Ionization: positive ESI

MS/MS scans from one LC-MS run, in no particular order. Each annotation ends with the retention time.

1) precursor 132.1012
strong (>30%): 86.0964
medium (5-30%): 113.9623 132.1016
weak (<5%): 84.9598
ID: C6H14NO2+; most likely C6H13NO2 as [M+H]+. No structure assigned. Class: Carboxylic acids and derivatives. Retention time: 2.2 min.
Peak formulas, by exact mass: m/z 86.0964 C5H12N+ (loss of CH2O2); m/z 132.1016 C6H14NO2+ precursor
Structure candidates for C6H13NO2 [M+H]+, most likely first: Leucine, CC(C)CC(N)C(=O)O 30%; other 70%

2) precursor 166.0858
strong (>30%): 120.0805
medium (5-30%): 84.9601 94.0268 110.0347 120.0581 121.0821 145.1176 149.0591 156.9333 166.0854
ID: Composition C9H12NO2+; not identified further. Retention time: 2.3 min.
Peak formulas, by exact mass: m/z 120.0805 C8H10N+ (loss of CH2O2); m/z 149.0591 C9H9O2+ (loss of NH3); m/z 166.0854 C9H12NO2+ precursor
Structure candidates, most likely first: Cinnamic acid, O=C(O)C=Cc1ccccc1 as [M+NH4]+ 23%; Phenylalanine, NC(Cc1ccccc1)C(=O)O as [M+H]+ 3%; other 74%

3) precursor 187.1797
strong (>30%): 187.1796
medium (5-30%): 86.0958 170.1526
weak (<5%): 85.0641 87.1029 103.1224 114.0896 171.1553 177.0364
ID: C10H23N2O+; most likely C10H22N2O as [M+H]+. No structure assigned. Retention time: 1.0 min.
Peak formulas, by exact mass: m/z 85.0641 C5H9O+; m/z 86.0958 C5H12N+; m/z 103.1224 C5H15N2+ (loss of C5H8O); m/z 170.1526 C10H20NO+ (loss of NH3); m/z 187.1796 C10H23N2O+ precursor
Structure candidates for C10H22N2O [M+H]+, most likely first: C5:0 Cadaverine, CCCCC(=O)NCCCCCN (in silico) 6%; N-(5-aminopentyl)-3-methylbutanamide, CC(C)CC(=O)NCCCCCN (in silico) 5%; other 89%

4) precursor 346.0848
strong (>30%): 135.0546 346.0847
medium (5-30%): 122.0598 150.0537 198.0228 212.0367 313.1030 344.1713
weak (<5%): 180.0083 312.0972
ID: C16H16N3O4S+; most likely C16H15N3O4S as [M+H]+. No structure assigned. Retention time: 2.1 min.
Peak formulas, by exact mass: m/z 122.0598 C7H8NO+; m/z 135.0546 C7H7N2O+; m/z 150.0537 C8H8NO2+; m/z 198.0228 C11H6N2S+•; m/z 212.0367 C9H10NO3S+; m/z 312.0972 C16H14N3O4+ (loss of H2S); m/z 313.1030 C16H15N3O4+•; m/z 346.0847 C16H16N3O4S+ precursor
Structure candidates for C16H15N3O4S [M+H]+, most likely first: COc1c(C(=O)O)cnc(CSc2nc3ccc(O)cc3[nH]2)c1C (in silico) 19%; other 81%

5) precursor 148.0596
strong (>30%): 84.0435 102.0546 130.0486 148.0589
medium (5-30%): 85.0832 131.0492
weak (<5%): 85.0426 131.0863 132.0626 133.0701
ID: Best structure, with high confidence: glutamic acid, NC(CCC(=O)O)C(=O)O (C5H9NO4, [M+H]+). Class: Carboxylic acids and derivatives. Retention time: 2.2 min.
Peak formulas, by exact mass: m/z 84.0435 C4H6NO+ (loss of CH2O2 + H2O); m/z 102.0546 C4H8NO2+ (loss of CH2O2); m/z 130.0486 C5H8NO3+ (loss of H2O); m/z 148.0589 C5H10NO4+ precursor
Structure candidates for C5H9NO4 [M+H]+, most likely first: glutamic acid, NC(CCC(=O)O)C(=O)O 91%; other 9%
